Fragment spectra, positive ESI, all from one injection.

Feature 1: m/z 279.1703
99.0458 = 5.1%
103.0561 = 16.7%
110.0737 = 11.6%
120.0820 = 100.0% (C8H10N+)
121.0874 = 3.8%
123.1191 = 3.6%
145.0515 = 7.9%
160.0968 = 3.1%
166.0529 = 3.1%
166.0926 = 3.1%
179.0854 = 4.0% (C14H11+)
184.0881 = 3.3%
197.1253 = 4.7%
202.1099 = 6.0%
216.1125 = 5.2%
223.1528 = 3.0%
258.1771 = 3.4%
Annotation: C15H23N2O3+; most likely C15H22N2O3 as [M+H]+. No structure assigned. Class: Carboxylic acids and derivatives. Estimated probability 0.98. RT 2.9 min.

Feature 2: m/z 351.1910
105.0727 = 3.1%
115.0528 = 3.2%
117.0570 = 3.2%
120.0812 = 3.2%
130.0643 = 4.3%
132.0822 = 48.4% (C9H10N+)
133.0848 = 5.3%
135.0795 = 4.1%
192.1021 = 100.0% (C11H14NO2+)
193.1072 = 12.8%
Annotation: C18H27N2O5+; most likely C18H26N2O5 as [M+H]+. No structure assigned. Estimated probability 0.93. RT 3.5 min.
Candidates for C18H26N2O5 [M+H]+, with the chance of each: CC(C)CC(NC(=O)C(Cc1ccccc1)NCCC(=O)O)C(=O)O 0.37; not listed 0.63

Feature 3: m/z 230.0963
95.0408 = 5.9%
114.0320 = 5.6%
127.0335 = 100.0% (C5H7N2S+)
128.0370 = 17.1%
143.0268 = 10.4% (C5H7N2OS+)
145.1026 = 5.2%
153.0126 = 4.3% (C6H5N2OS+)
170.0751 = 9.9% (C7H12N3S+)
186.1106 = 6.8%
188.0395 = 4.2%
217.0689 = 3.9%
Annotation: Ion formula C9H16N3O2S+; adduct and structure open. Class: Carboxylic acids and derivatives. Estimated probability 0.92. RT 3.7 min.

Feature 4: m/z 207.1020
95.0515 = 7.3%
105.0715 = 15.4%
107.0525 = 11.3%
109.0296 = 100.0% (C6H5O2+)
110.0371 = 8.1%
117.0714 = 5.8%
118.0748 = 6.6%
119.0497 = 6.8% (C8H7O+)
119.0844 = 6.4%
121.0662 = 7.6% (C8H9O+)
123.0452 = 33.7% (C7H7O2+)
124.0514 = 12.7%
125.0243 = 6.0% (C6H5O3+)
131.0871 = 8.8% (C10H11+)
133.1073 = 5.6%
146.0763 = 8.3%
151.0385 = 10.7% (C8H7O3+)
165.0507 = 5.2%
Annotation: Ion formula C12H15O3+; adduct and structure open. Estimated probability 0.99. RT 4.1 min.

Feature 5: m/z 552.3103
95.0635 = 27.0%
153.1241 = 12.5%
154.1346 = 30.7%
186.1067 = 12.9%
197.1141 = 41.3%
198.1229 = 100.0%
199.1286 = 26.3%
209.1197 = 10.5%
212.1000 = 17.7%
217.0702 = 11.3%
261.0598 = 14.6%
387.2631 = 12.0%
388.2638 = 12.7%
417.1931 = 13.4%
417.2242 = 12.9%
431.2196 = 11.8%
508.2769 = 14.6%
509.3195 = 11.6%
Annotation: Unknown. RT 4.3 min.

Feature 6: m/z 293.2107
95.0506 = 100.0% (C6H7O+)
96.0515 = 10.9%
105.0708 = 17.5% (C8H9+)
107.0514 = 25.7%
107.0872 = 12.5%
117.0739 = 13.5%
131.0866 = 36.5% (C10H11+)
145.0515 = 16.6%
145.1010 = 17.3% (C11H13+)
147.0803 = 13.2% (C10H11O+)
149.0970 = 53.5% (C10H13O+)
151.1122 = 18.6% (C10H15O+)
163.1128 = 48.3% (C11H15O+)
173.0947 = 13.0%
177.1284 = 14.1% (C12H17O+)
191.1072 = 11.6% (C12H15O2+)
202.1148 = 31.9%
209.1156 = 28.1%
Annotation: Ion formula C18H29O3+; adduct and structure open. Estimated probability 1.00. RT 5.3 min.

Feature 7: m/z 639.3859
240.1611 = 3.7%
286.9910 = 6.8%
318.2994 = 16.3%
319.3018 = 3.9%
331.1869 = 100.0% (C18H28NaO4+)
332.1912 = 19.9%
333.1998 = 4.4%
335.2223 = 16.3%
353.1664 = 4.8%
602.0161 = 5.2%
Annotation: Ion formula C36H56NaO8+; adduct and structure open. Estimated probability 0.97. RT 5.5 min.

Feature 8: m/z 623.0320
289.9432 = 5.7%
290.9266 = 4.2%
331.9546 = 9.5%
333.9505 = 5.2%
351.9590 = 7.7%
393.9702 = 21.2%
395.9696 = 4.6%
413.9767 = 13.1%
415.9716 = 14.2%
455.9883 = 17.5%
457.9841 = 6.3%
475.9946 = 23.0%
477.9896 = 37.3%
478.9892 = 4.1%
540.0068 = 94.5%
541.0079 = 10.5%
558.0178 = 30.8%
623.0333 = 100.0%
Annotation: Not annotated. RT 5.5 min.

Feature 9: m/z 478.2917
95.0879 = 10.4%
119.0868 = 8.3% (C9H11+)
129.0582 = 5.6%
135.1181 = 9.8% (C10H15+)
151.1123 = 7.3% (C10H15O+)
163.1547 = 15.3%
175.1532 = 10.9%
184.0737 = 5.6% (C5H15NO4P+)
250.1943 = 7.4%
263.2350 = 12.0%
267.0605 = 5.9%
275.1065 = 5.5% (C12H20O5P+)
284.1891 = 5.4%
306.2695 = 9.5%
307.2900 = 5.7%
320.2802 = 5.5% (C17H38NO4+)
337.2750 = 100.0% (C21H37O3+)
338.2786 = 32.0%
Annotation: Ion formula C23H45NO7P+; adduct and structure open. Estimated probability 0.99. RT 5.7 min.

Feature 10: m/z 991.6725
104.1090 = 34.9%
183.1528 = 5.1%
184.0728 = 28.1% (C5H15NO4P+)
240.1002 = 4.2% (C8H19NO5P+)
242.1531 = 7.9% (C9H25NO4P+)
243.1453 = 3.9%
258.1089 = 4.5%
353.1732 = 3.6%
437.1977 = 3.3%
459.2514 = 15.6%
478.3323 = 7.5%
496.3407 = 100.0%
497.2849 = 4.5%
497.3429 = 31.0%
498.3410 = 8.0%
518.3230 = 24.9%
519.3229 = 3.9%
991.6872 = 8.1% (C48H101N2O14P2+ precursor)
Annotation: Ion formula C48H101N2O14P2+; adduct and structure open. Estimated probability 0.97. RT 6.0 min.

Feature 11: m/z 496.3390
104.1077 = 16.7% (C5H14NO+)
125.0017 = 6.1%
184.0733 = 100.0% (C5H15NO4P+)
185.0784 = 11.7%
275.1266 = 3.1%
313.2752 = 4.1% (C19H37O3+)
371.2213 = 5.3% (C16H36O7P+)
496.3425 = 4.1% (C24H51NO7P+ precursor)
Annotation: LPC 16:0, C24H50NO7P, [M+H]+; lysophosphatidylcholine by its class-specific fragments. RT 6.1 min.

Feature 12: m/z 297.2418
95.0865 = 77.2% (C7H11+)
97.0669 = 30.2%
107.0887 = 58.3%
109.1026 = 57.4% (C8H13+)
111.0813 = 23.2% (C7H11O+)
119.0863 = 19.0% (C9H11+)
121.1020 = 100.0% (C9H13+)
131.0884 = 35.2%
133.1034 = 33.5%
135.1182 = 42.1% (C10H15+)
149.1325 = 82.8% (C11H17+)
159.1185 = 29.2% (C12H15+)
161.1336 = 35.1% (C12H17+)
167.1413 = 17.0%
187.1500 = 24.3%
243.2112 = 29.0% (C18H27+)
261.2223 = 23.6% (C18H29O+)
279.2309 = 17.0%
Annotation: Ion formula C18H33O3+; adduct and structure open. Estimated probability 1.00. RT 6.5 min.

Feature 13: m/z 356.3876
100.1130 = 4.4% (C6H14N+)
102.0945 = 4.2%
123.1173 = 6.5% (C9H15+)
258.1693 = 9.4%
282.3162 = 3.2%
296.3308 = 26.9% (C20H42N+)
297.3306 = 8.0%
311.2957 = 6.2%
338.3770 = 100.0% (C23H48N+)
339.3807 = 24.6%
354.3920 = 4.5%
356.3879 = 15.1% (C23H50NO+ precursor)
Annotation: C23H50NO+; most likely C23H49NO as [M+H]+. No structure assigned. Estimated probability 0.91. RT 7.1 min.

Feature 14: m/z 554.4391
102.0937 = 7.3%
123.1176 = 9.3% (C9H15+)
283.2636 = 36.1% (C18H35O2+)
284.2666 = 8.7%
300.2917 = 4.0% (C18H38NO2+)
340.3205 = 100.0% (C21H42NO2+)
341.3253 = 27.3%
366.3366 = 6.5% (C23H44NO2+)
552.6003 = 4.6%
554.4382 = 8.1% (C32H60NO6+ precursor)
Annotation: Ion formula C32H60NO6+; adduct and structure open. Estimated probability 0.96. RT 7.2 min.

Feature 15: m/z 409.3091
107.0871 = 14.6%
119.0863 = 16.6% (C9H11+)
133.1012 = 12.0% (C10H13+)
145.1013 = 22.9% (C11H13+)
147.1183 = 12.2% (C11H15+)
159.1156 = 13.3%
163.1118 = 25.3% (C11H15O+)
169.1006 = 12.8%
171.1176 = 15.9% (C13H15+)
173.0965 = 75.0% (C12H13O+)
173.1337 = 19.1% (C13H17+)
175.1142 = 13.2%
191.1068 = 100.0% (C12H15O2+)
223.1476 = 12.2% (C17H19+)
233.1893 = 32.3% (C16H25O+)
237.1626 = 12.7%
391.2992 = 15.4% (C28H39O+)
409.3077 = 16.2% (C28H41O2+ precursor)
Annotation: Tentative composition C28H41O2+. Estimated probability 0.79. RT 7.4 min.

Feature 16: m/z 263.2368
95.0877 = 30.7%
105.0724 = 40.3%
107.0873 = 28.5%
109.1018 = 91.2% (C8H13+)
119.0866 = 36.7% (C9H11+)
121.1005 = 40.0% (C9H13+)
123.0848 = 18.6%
133.1010 = 81.9% (C10H13+)
135.1171 = 31.0% (C10H15+)
147.1169 = 100.0% (C11H15+)
149.1335 = 47.6% (C11H17+)
161.1346 = 45.0%
163.1470 = 22.3%
175.1495 = 45.1% (C13H19+)
189.1643 = 21.3% (C14H21+)
245.2273 = 63.0% (C18H29+)
246.2238 = 26.5%
263.2372 = 51.0% (C18H31O+ precursor)
Annotation: Ion formula C18H31O+; adduct and structure open. Estimated probability 1.00. RT 7.4 min.

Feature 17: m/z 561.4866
95.0878 = 54.9%
97.1035 = 34.5%
109.1029 = 44.2%
121.1022 = 36.8% (C9H13+)
123.1185 = 29.8%
133.1018 = 40.1% (C10H13+)
135.1188 = 29.3%
147.1175 = 60.9% (C11H15+)
149.1330 = 43.2% (C11H17+)
161.1326 = 47.6% (C12H17+)
163.1491 = 43.4% (C12H19+)
165.1294 = 30.2%
175.1487 = 55.0% (C13H19+)
179.1433 = 33.9% (C12H19O+)
189.1626 = 46.0%
245.2267 = 100.0% (C18H29+)
263.2349 = 75.2%
561.4867 = 44.2% (C36H65O4+ precursor)
Annotation: Ion formula C36H65O4+; adduct and structure open. Estimated probability 1.00. RT 7.4 min.

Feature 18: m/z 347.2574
95.0868 = 11.0% (C7H11+)
107.0879 = 35.4%
109.1030 = 11.1%
119.0864 = 18.1% (C9H11+)
121.1019 = 24.5% (C9H13+)
131.0871 = 14.5% (C10H11+)
135.1177 = 16.0% (C10H15+)
145.1011 = 27.6% (C11H13+)
147.1178 = 40.2% (C11H15+)
149.1336 = 100.0% (C11H17+)
157.1033 = 15.7%
163.1488 = 19.9% (C12H19+)
173.0970 = 10.4% (C12H13O+)
185.1345 = 15.5%
191.1083 = 22.1% (C12H15O2+)
199.1478 = 11.4% (C15H19+)
219.2094 = 14.1%
245.1548 = 15.8% (C16H21O2+)
Annotation: Ion formula C22H35O3+; adduct and structure open. Estimated probability 1.00. RT 7.8 min.

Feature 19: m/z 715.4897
184.0747 = 8.9%
185.1002 = 8.6%
186.1061 = 7.2%
229.0882 = 4.9% (C14H13O3+)
230.0974 = 11.5%
259.1686 = 38.9%
260.1661 = 8.1%
261.0578 = 4.4%
282.2775 = 7.9%
369.2402 = 100.0% (C22H34NaO3+)
370.2444 = 21.1%
371.2703 = 6.1%
387.2515 = 39.9% (C22H36NaO4+)
388.2646 = 4.5%
431.3003 = 8.7%
449.3105 = 4.5%
575.5120 = 6.5%
678.6432 = 4.3%
Annotation: Ion formula C44H68NaO6+; adduct and structure open. Another ion of the same compound would help confirm this. Estimated probability 0.96. RT 7.8 min.

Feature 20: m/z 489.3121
189.0316 = 5.0% (C7H10O4P+)
265.0621 = 59.7% (C13H14O4P+)
266.0653 = 9.3%
321.1246 = 100.0% (C17H22O4P+)
322.1284 = 16.6%
377.1865 = 90.4% (C21H30O4P+)
378.1902 = 19.5%
379.1902 = 3.6%
433.2500 = 8.7% (C25H38O4P+)
Annotation: C29H46O4P+; most likely C29H45O4P as [M+H]+. No structure assigned. Estimated probability 0.95. RT 8.5 min.
Candidates for C29H45O4P [M+H]+, with the chance of each: bis(2,4-ditert-butylphenyl) methyl phosphate, COP(=O)(Oc1ccc(C(C)(C)C)cc1C(C)(C)C)Oc1ccc(C(C)(C)C)cc1C(C)(C)C 0.30; Cc1cc(C(C)(C)C)c(OP(=O)(O)Oc2ccc(C(C)(C)C)cc2C(C)(C)C)c(C(C)(C)C)c1 (in silico) 0.08; not listed 0.62

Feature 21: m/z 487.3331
263.0839 = 38.4% (C14H16O3P+)
264.0836 = 5.3%
319.1452 = 66.0% (C18H24O3P+)
320.1465 = 10.8%
375.2072 = 100.0% (C22H32O3P+)
376.2123 = 26.4%
431.2737 = 16.1% (C26H40O3P+)
432.2757 = 4.1%
Annotation: C30H48O3P+; most likely C30H47O3P as [M+H]+. No structure assigned. Estimated probability 0.96. RT 8.6 min.
Candidates for C30H47O3P [M+H]+, with the chance of each: CCP(=O)(Oc1ccc(C(C)(C)C)cc1C(C)(C)C)Oc1ccc(C(C)(C)C)cc1C(C)(C)C (in silico) 0.08; bis(2,4-ditert-butyl-6-methylphenyl) hydrogen phosphite, Cc1cc(C(C)(C)C)cc(C(C)(C)C)c1OP(O)Oc1c(C)cc(C(C)(C)C)cc1C(C)(C)C 0.06; bis(2,4-ditert-butylphenyl) ethyl phosphite, CCOP(Oc1ccc(C(C)(C)C)cc1C(C)(C)C)Oc1ccc(C(C)(C)C)cc1C(C)(C)C 0.04; bis(2,6-ditert-butyl-4-methylphenyl) hydrogen phosphite, Cc1cc(C(C)(C)C)c(OP(O)Oc2c(C(C)(C)C)cc(C)cc2C(C)(C)C)c(C(C)(C)C)c1 0.04; not listed 0.78

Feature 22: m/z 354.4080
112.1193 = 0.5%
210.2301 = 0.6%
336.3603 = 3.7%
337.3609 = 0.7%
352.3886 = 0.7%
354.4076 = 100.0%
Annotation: Not annotated. RT 9.6 min.

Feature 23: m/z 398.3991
105.0721 = 12.1%
121.0985 = 6.7%
123.1115 = 6.7%
147.1192 = 20.6%
198.2119 = 7.5%
279.2630 = 7.1%
282.3234 = 11.0%
287.2657 = 6.8%
300.3272 = 42.1% (C19H42NO+)
301.3307 = 11.7%
310.3321 = 14.5%
328.3595 = 23.7% (C21H46NO+)
338.3771 = 100.0% (C23H48N+)
339.3803 = 33.9%
340.3880 = 8.7%
356.3491 = 7.7%
357.3560 = 7.3%
396.4487 = 30.6%
Annotation: Ion formula C25H52NO2+; adduct and structure open. Estimated probability 0.93. RT 10.1 min.

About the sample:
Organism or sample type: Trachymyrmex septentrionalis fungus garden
MS platform: maXis
Run details: material: fungus garden; method: C18 reversed phase, ESI positive, maXis Q-TOF; extract: dichloromethane:methanol 2:1
Dataset: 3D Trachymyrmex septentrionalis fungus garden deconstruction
